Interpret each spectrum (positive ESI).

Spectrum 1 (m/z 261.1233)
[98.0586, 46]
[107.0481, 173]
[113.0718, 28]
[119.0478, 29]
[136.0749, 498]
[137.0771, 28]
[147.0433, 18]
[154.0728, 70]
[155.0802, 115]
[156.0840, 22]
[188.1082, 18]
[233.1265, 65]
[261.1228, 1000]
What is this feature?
[M+H]+ of C14H16N2O3. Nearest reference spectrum cyclo(tyrosyl-prolyl), O=C1C(Cc2ccc(O)cc2)N=C(O)C2CCCN12; the fit is partial, so an isomer is as likely. (Carboxylic acids and derivatives). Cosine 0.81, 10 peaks. RT = 1.6 min.
Peak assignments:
- 98.0586 = C5H8NO+
- 107.0481 = C7H7O+
- 113.0718 = C5H9N2O+
- 119.0478 = C8H7O+
- 136.0749 = C8H10NO+
- 147.0433 = C9H7O2+
- 154.0728 = C7H10N2O2+•
- 155.0802 = C7H11N2O2+
- 233.1265 = C13H17N2O2+ (loss of CO)
- 261.1228 = C14H17N2O3+ precursor

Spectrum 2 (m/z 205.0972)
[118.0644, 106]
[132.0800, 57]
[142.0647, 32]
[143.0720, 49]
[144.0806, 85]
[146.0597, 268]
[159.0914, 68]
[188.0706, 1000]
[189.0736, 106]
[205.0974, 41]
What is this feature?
Neutral formula C11H12N2O2 ([M+H]+); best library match Tryptophan, SMILES NC(Cc1c[nH]c2ccccc12)C(=O)O. Ambiguous: O=C(O)CNCc1c[nH]c2ccccc12 fits too. (Indoles and derivatives). RT = 0.9 min.
Peak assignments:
- 118.0644 = C8H8N+ (loss of C3H5NO2)
- 132.0800 = C9H10N+ (loss of C2H3NO2)
- 142.0647 = C10H8N+ (loss of CH5NO2)
- 144.0806 = C10H10N+ (loss of CH3NO2)
- 146.0597 = C9H8NO+ (loss of C2H5NO)
- 159.0914 = C10H11N2+ (loss of CH2O2)
- 188.0706 = C11H10NO2+ (loss of NH3)
- 205.0974 = C11H13N2O2+ precursor

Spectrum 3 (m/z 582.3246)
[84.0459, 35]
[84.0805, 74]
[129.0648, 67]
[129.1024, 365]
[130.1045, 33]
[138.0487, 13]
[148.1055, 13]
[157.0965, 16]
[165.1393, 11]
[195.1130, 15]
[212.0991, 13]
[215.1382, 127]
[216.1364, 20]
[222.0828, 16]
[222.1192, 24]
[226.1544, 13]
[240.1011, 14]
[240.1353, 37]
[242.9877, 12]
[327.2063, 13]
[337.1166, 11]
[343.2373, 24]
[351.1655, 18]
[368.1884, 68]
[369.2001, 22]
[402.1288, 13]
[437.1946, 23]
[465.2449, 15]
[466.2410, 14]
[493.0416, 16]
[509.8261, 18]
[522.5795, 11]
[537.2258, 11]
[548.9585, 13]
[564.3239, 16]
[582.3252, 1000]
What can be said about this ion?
C26H44N7O8+; most likely C26H43N7O8 as [M+H]+. No structure assigned. Likely class: Polypeptides. Estimated probability 0.95. RT = 0.8 min.
Peak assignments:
- 84.0805 = C5H10N+
- 129.0648 = C5H9N2O2+
- 129.1024 = C6H13N2O+
- 157.0965 = C7H13N2O2+
- 195.1130 = C10H15N2O2+
- 215.1382 = C10H19N2O3+
- 222.0828 = C5H12N5O5+
- 222.1192 = C6H16N5O4+
- 343.2373 = C21H31N2O2+
- 351.1655 = C16H23N4O5+
- 368.1884 = C11H26N7O7+
- 369.2001 = C18H29N2O6+
- 582.3252 = C26H44N7O8+ precursor

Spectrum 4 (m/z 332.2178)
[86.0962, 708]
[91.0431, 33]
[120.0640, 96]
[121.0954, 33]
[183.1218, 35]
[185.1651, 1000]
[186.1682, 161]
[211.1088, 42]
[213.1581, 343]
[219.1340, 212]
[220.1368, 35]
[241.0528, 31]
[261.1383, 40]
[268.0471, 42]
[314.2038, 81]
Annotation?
C15H30N3O5+; most likely C15H29N3O5 as [M+H]+. No structure assigned. Likely class: Polypeptides. Estimated probability 0.95. RT = 0.8 min.
Possible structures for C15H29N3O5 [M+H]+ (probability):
- 0.26 Ile-Val-Thr, CCC(C)C(N)C(=O)NC(C(=O)NC(C(=O)O)C(C)O)C(C)C
- 0.21 Leu-Val-Thr, CC(C)CC(N)C(=O)NC(C(=O)NC(C(=O)O)C(C)O)C(C)C
- 0.53 not listed
Peak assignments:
- 86.0962 = C5H12N+
- 120.0640 = C4H10NO3+
- 185.1651 = C10H21N2O+
- 213.1581 = C11H21N2O2+
- 219.1340 = C9H19N2O4+

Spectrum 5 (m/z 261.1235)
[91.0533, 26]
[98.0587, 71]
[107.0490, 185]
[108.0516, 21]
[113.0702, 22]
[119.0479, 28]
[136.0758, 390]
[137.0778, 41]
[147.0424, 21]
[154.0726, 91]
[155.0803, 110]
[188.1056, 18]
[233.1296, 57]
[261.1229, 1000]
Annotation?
Level 3: C14H16N2O3 | [M+H]+ | cyclo(tyrosyl-prolyl) or isomer | O=C1C(Cc2ccc(O)cc2)N=C(O)C2CCCN12. Compound class: Organic acids and derivatives > Carboxylic acids and derivatives. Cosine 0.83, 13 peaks. RT = 1.5 min.
Peak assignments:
- 91.0533 = C7H7+
- 98.0587 = C5H8NO+
- 107.0490 = C7H7O+
- 113.0702 = C5H9N2O+
- 119.0479 = C8H7O+
- 136.0758 = C8H10NO+
- 147.0424 = C9H7O2+
- 154.0726 = C7H10N2O2+•
- 155.0803 = C7H11N2O2+
- 188.1056 = C12H14NO+ (loss of C2H3NO2)
- 261.1229 = C14H17N2O3+ precursor

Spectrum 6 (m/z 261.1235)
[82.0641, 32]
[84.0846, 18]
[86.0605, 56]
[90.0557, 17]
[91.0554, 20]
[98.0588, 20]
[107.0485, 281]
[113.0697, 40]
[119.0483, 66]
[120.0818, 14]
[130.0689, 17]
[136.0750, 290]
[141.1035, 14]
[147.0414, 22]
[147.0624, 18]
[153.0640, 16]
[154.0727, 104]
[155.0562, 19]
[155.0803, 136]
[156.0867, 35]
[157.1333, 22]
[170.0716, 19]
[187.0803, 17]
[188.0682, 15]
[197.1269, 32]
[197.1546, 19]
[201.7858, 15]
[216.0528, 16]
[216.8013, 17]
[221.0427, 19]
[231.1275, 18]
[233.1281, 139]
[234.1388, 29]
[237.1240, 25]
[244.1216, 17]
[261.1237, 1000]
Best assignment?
[M+H]+ of C14H16N2O3: cyclo(tyrosyl-prolyl), O=C1NC(Cc2ccc(O)cc2)C(=O)N2CCCC12, or an isomer much like it. Likely class: Carboxylic acids and derivatives. Estimated probability 0.90. RT = 1.4 min.
Possible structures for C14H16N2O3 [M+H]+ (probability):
- 0.90 cyclo(tyrosyl-prolyl), O=C1NC(Cc2ccc(O)cc2)C(=O)N2CCCC12
- 0.10 not listed
Peak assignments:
- 82.0641 = C5H8N+
- 86.0605 = C4H8NO+
- 90.0557 = C3H8NO2+
- 98.0588 = C5H8NO+
- 107.0485 = C7H7O+
- 113.0697 = C5H9N2O+
- 119.0483 = C8H7O+
- 136.0750 = C8H10NO+
- 154.0727 = C7H10N2O2+•
- 155.0803 = C7H11N2O2+
- 233.1281 = C13H17N2O2+ (loss of CO)
- 261.1237 = C14H17N2O3+ precursor

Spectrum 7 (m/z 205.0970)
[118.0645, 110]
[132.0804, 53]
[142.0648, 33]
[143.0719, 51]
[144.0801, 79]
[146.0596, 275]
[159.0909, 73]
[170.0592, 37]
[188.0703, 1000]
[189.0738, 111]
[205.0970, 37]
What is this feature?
Level 2: Tryptophan | C11H12N2O2 | [M+H]+ | NC(Cc1c[nH]c2ccccc12)C(=O)O The spectrum does not separate it from O=C(O)CNCc1c[nH]c2ccccc12. Class: Organoheterocyclic compounds > Indoles and derivatives. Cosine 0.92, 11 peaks. RT = 0.9 min.
Peak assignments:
- 118.0645 = C8H8N+ (loss of C3H5NO2)
- 132.0804 = C9H10N+ (loss of C2H3NO2)
- 142.0648 = C10H8N+ (loss of CH5NO2)
- 144.0801 = C10H10N+ (loss of CH3NO2)
- 146.0596 = C9H8NO+ (loss of C2H5NO)
- 159.0909 = C10H11N2+ (loss of CH2O2)
- 170.0592 = C11H8NO+ (loss of H2O + NH3)
- 188.0703 = C11H10NO2+ (loss of NH3)
- 205.0970 = C11H13N2O2+ precursor

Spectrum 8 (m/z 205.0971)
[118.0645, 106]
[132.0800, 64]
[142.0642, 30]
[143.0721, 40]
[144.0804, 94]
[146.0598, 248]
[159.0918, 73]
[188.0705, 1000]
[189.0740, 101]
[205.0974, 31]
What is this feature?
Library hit: Tryptophan; C11H12N2O2; [M+H]+; NC(Cc1c[nH]c2ccccc12)C(=O)O. The spectrum does not separate it from O=C(O)CNCc1c[nH]c2ccccc12. Compound class: Indoles and derivatives. RT = 0.9 min.
Peak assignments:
- 118.0645 = C8H8N+ (loss of C3H5NO2)
- 132.0800 = C9H10N+ (loss of C2H3NO2)
- 142.0642 = C10H8N+ (loss of CH5NO2)
- 144.0804 = C10H10N+ (loss of CH3NO2)
- 146.0598 = C9H8NO+ (loss of C2H5NO)
- 159.0918 = C10H11N2+ (loss of CH2O2)
- 188.0705 = C11H10NO2+ (loss of NH3)
- 205.0974 = C11H13N2O2+ precursor

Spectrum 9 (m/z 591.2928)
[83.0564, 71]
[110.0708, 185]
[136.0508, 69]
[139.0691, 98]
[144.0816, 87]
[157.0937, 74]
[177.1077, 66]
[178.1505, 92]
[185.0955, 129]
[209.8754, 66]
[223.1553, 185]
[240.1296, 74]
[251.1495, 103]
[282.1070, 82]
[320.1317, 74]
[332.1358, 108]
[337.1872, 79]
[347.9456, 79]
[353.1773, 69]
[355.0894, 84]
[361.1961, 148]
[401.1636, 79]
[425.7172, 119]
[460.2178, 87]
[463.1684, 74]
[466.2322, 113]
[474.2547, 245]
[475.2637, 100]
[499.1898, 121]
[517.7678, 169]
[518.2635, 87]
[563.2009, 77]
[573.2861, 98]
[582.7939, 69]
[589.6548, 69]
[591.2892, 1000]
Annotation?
Formula only (level 4): C29H35FN10O3, [M+H]+. RT = 1.5 min.
Peak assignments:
- 110.0708 = C5H8N3+
- 144.0816 = C7H11FNO+
- 355.0894 = C22H12FN2O2+
- 474.2547 = C25H29FN9+
- 573.2861 = C29H34FN10O2+ (loss of H2O)
- 591.2892 = C29H36FN10O3+ precursor

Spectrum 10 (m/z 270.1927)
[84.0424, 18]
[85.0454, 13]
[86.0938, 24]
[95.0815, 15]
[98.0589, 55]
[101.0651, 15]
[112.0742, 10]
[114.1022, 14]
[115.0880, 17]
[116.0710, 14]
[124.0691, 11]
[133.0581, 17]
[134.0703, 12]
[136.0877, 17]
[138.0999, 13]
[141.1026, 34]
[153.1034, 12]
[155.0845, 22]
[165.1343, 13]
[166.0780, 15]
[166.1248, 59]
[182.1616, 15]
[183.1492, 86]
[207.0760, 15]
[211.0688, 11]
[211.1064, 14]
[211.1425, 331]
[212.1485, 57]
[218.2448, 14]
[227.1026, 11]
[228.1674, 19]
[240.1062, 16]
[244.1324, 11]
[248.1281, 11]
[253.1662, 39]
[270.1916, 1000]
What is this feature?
C12H24N5O2+; most likely C12H23N5O2 as [M+H]+. No structure assigned. Likely class: Carboxylic acids and derivatives. Estimated probability 0.92. RT = 0.8 min.
Possible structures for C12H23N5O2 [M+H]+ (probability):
- 0.36 cyclo(L-Leu-Arg), CC(C)CC1NC(=O)C(CCCNC(=N)N)NC1=O
- 0.08 CCC(C)C1NC(=O)C(CCCNC(=N)N)NC1=O (in silico)
- 0.56 not listed
Peak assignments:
- 98.0589 = C5H8NO+
- 114.1022 = C5H12N3+
- 116.0710 = C5H10NO2+
- 141.1026 = C7H13N2O+
- 183.1492 = C10H19N2O+ (loss of C2H5N3O)
- 211.1425 = C11H19N2O2+ (loss of CH5N3)
- 253.1662 = C12H21N4O2+ (loss of NH3)
- 270.1916 = C12H24N5O2+ precursor

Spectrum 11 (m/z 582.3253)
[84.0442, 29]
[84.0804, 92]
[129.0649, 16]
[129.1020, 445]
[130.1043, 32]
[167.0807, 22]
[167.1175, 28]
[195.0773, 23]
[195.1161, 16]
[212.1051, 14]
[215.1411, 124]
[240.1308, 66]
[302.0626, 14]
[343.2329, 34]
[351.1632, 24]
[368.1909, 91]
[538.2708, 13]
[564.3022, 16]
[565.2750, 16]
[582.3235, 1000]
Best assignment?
C26H44N7O8+; most likely C26H43N7O8 as [M+H]+. No structure assigned. Likely class: Polypeptides. Estimated probability 0.96. RT = 0.8 min.
Peak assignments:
- 84.0442 = C4H6NO+
- 84.0804 = C5H10N+
- 129.1020 = C6H13N2O+
- 167.0807 = C8H11N2O2+
- 167.1175 = C9H15N2O+
- 195.0773 = C9H11N2O3+
- 343.2329 = C16H31N4O4+
- 368.1909 = C16H26N5O5+
- 582.3235 = C26H44N7O8+ precursor

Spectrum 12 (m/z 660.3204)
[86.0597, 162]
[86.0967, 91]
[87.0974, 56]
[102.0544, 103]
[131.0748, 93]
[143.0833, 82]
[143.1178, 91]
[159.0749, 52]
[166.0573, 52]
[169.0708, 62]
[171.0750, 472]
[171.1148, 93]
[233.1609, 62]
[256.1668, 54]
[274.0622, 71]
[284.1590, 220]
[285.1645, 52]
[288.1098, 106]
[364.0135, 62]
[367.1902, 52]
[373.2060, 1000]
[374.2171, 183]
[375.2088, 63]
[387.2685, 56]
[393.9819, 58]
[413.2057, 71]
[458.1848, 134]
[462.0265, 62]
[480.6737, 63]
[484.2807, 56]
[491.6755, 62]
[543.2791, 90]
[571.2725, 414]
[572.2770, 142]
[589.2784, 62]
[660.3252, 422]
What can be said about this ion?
C27H46N7O12+; most likely C27H45N7O12 as [M+H]+. No structure assigned. Estimated probability 0.90. RT = 1.3 min.
Peak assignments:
- 86.0597 = C4H8NO+
- 86.0967 = C5H12N+
- 102.0544 = C4H8NO2+
- 143.1178 = C7H15N2O+
- 171.0750 = C7H11N2O3+
- 233.1609 = C9H21N4O3+
- 364.0135 = C7H6N7O11+
- 367.1902 = C12H27N6O7+
- 387.2685 = C17H35N6O4+
- 571.2725 = C24H39N6O10+ (loss of C3H7NO2)
- 589.2784 = C24H41N6O11+ (loss of C3H5NO)
- 660.3252 = C27H46N7O12+ precursor

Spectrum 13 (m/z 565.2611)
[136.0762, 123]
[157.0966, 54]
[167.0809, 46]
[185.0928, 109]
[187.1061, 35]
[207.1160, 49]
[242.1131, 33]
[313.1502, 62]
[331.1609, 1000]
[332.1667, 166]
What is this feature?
C25H37N6O9+; most likely C25H36N6O9 as [M+H]+. No structure assigned. Likely class: Polypeptides. Estimated probability 0.96. RT = 1.1 min.
Possible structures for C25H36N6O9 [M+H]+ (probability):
- 0.10 CC(N)C(=O)NC(Cc1ccc(O)cc1)C(=O)N1CCCC1C(=O)NC(CO)C(=O)NCC(=O)NC(C)C(=O)O (in silico)
- 0.03 CC(NC(=O)CNC(=O)C(CO)NC(=O)C1CCCN1C(=O)C(C)NC(=O)C(N)Cc1ccc(O)cc1)C(=O)O (in silico)
- 0.87 not listed
Peak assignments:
- 136.0762 = C8H10NO+
- 157.0966 = C7H13N2O2+
- 167.0809 = C8H11N2O2+
- 185.0928 = C8H13N2O3+
- 207.1160 = C16H15+
- 331.1609 = C13H23N4O6+

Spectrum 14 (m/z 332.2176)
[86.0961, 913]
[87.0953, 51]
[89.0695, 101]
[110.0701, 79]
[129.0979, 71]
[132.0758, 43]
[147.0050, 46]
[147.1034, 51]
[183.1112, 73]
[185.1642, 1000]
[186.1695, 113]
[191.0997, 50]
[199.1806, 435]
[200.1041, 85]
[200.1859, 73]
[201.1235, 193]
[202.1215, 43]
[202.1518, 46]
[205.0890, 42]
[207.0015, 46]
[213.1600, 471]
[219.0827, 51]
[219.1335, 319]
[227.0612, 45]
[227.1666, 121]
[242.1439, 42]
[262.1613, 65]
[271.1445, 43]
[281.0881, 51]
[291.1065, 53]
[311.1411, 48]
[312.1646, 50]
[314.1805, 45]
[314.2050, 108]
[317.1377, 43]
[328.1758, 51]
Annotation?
C15H30N3O5+; most likely C15H29N3O5 as [M+H]+. No structure assigned. Likely class: Polypeptides. Estimated probability 0.95. RT = 0.8 min.
Possible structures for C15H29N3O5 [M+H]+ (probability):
- 0.26 Ile-Val-Thr, CCC(C)C(N)C(=O)NC(C(=O)NC(C(=O)O)C(C)O)C(C)C
- 0.21 Leu-Val-Thr, CC(C)CC(N)C(=O)NC(C(=O)NC(C(=O)O)C(C)O)C(C)C
- 0.53 not listed
Peak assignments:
- 86.0961 = C5H12N+
- 89.0695 = C3H9N2O+
- 110.0701 = C5H8N3+
- 132.0758 = C4H10N3O2+
- 183.1112 = C9H15N2O2+
- 185.1642 = C10H21N2O+
- 199.1806 = C11H23N2O+
- 201.1235 = C9H17N2O3+
- 202.1215 = C13H16NO+
- 213.1600 = C11H21N2O2+
- 219.1335 = C9H19N2O4+
- 314.2050 = C15H28N3O4+ (loss of H2O)

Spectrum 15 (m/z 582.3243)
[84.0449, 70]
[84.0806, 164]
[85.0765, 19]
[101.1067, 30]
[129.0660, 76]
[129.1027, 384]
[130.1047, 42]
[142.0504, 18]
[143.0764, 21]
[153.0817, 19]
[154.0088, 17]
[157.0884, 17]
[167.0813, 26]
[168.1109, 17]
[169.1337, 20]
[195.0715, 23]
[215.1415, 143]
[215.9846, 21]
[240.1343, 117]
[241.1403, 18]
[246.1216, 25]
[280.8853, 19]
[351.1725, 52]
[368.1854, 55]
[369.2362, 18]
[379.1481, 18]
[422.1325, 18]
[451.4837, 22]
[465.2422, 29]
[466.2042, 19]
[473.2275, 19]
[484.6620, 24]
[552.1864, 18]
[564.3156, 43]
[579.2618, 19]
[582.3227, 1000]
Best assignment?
C26H44N7O8+; most likely C26H43N7O8 as [M+H]+. No structure assigned. Likely class: Polypeptides. Estimated probability 0.91. RT = 0.8 min.
Peak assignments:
- 84.0449 = C4H6NO+
- 84.0806 = C5H10N+
- 85.0765 = C4H9N2+
- 101.1067 = C5H13N2+
- 129.0660 = C5H9N2O2+
- 129.1027 = C6H13N2O+
- 142.0504 = C6H8NO3+
- 167.0813 = C8H11N2O2+
- 169.1337 = C9H17N2O+
- 195.0715 = C4H11N4O5+
- 215.1415 = C15H19O+
- 240.1343 = C11H18N3O3+
- 351.1725 = C14H27N2O8+
- 368.1854 = C11H26N7O7+
- 379.1481 = C18H23N2O7+
- 465.2422 = C21H33N6O6+
- 466.2042 = C19H28N7O7+
- 564.3156 = C26H42N7O7+ (loss of H2O)
- 582.3227 = C26H44N7O8+ precursor

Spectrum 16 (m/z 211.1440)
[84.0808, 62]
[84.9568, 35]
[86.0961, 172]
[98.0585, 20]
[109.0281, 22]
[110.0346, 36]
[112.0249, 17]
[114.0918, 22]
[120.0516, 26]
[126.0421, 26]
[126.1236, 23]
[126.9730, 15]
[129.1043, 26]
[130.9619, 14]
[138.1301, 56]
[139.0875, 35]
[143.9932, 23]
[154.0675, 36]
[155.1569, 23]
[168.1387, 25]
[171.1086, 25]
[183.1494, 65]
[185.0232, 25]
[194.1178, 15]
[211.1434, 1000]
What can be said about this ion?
The ion is C11H19N2O2+. Estimated probability 0.99. RT = 1.0 min.
Possible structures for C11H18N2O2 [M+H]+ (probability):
- 0.07 Cyclo(proline-leucine), CC(C)CC1NC(=O)C2CCCN2C1=O
- 0.05 CCCCC1NC(=O)C2CCCN2C1=O
- 0.88 not listed
Peak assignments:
- 84.0808 = C5H10N+
- 86.0961 = C5H12N+
- 98.0585 = C5H8NO+
- 109.0281 = C6H5O2+
- 114.0918 = C6H12NO+ (loss of C5H7NO)
- 126.0421 = C5H6N2O2+•
- 168.1387 = C10H18NO+ (loss of HNCO)
- 183.1494 = C10H19N2O+ (loss of CO)
- 194.1178 = C11H16NO2+ (loss of NH3)
- 211.1434 = C11H19N2O2+ precursor

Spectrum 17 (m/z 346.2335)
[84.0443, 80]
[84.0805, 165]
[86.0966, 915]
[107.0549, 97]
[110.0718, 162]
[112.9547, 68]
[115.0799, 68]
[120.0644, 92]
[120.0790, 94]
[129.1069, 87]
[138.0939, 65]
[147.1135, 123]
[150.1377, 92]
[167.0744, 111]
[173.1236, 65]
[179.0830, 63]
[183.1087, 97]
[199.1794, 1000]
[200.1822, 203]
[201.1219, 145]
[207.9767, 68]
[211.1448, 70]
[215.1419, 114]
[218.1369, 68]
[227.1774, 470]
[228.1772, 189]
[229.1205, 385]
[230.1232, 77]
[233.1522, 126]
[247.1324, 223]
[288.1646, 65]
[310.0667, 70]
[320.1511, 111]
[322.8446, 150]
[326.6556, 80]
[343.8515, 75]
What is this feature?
C16H32N3O5+; most likely C16H31N3O5 as [M+H]+. No structure assigned. Estimated probability 0.93. RT = 1.3 min.
Peak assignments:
- 84.0443 = C4H6NO+
- 84.0805 = C5H10N+
- 86.0966 = C5H12N+
- 110.0718 = C5H8N3+
- 120.0644 = C4H10NO3+
- 147.1135 = C6H15N2O2+
- 199.1794 = C11H23N2O+
- 201.1219 = C9H17N2O3+
- 211.1448 = C11H19N2O2+
- 215.1419 = C15H19O+
- 218.1369 = C10H20NO4+
- 233.1522 = C15H21O2+

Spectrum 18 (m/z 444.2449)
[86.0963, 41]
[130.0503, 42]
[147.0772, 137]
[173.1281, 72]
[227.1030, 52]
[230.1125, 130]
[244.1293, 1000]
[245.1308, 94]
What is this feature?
C19H34N5O7+; most likely C19H33N5O7 as [M+H]+. No structure assigned. Estimated probability 0.99. RT = 0.9 min.
Possible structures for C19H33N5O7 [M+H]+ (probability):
- 0.13 CCC(C)C(NC(=O)C(N)CO)C(=O)N1CCCC1C(=O)NC(CCC(N)=O)C(=O)O (in silico)
- 0.06 CC(C)CC(NC(=O)C(N)CO)C(=O)N1CCCC1C(=O)NC(CCC(N)=O)C(=O)O (in silico)
- 0.81 not listed
Peak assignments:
- 86.0963 = C5H12N+
- 130.0503 = C5H8NO3+
- 147.0772 = C5H11N2O3+
- 173.1281 = C8H17N2O2+
- 227.1030 = C10H15N2O4+
- 230.1125 = C9H16N3O4+
- 244.1293 = C10H18N3O4+

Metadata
Organism listed for the study: Homo sapiens
MS platform: maXis
Method: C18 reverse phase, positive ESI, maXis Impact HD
Medium: brain heart infusion broth
Extract: SPE, 100% methanol elution
Setting: aerobic
Material: culture supernatant
Strain: Achromobacter xylosoxidans C54
Title: HMP cultures full set
Repository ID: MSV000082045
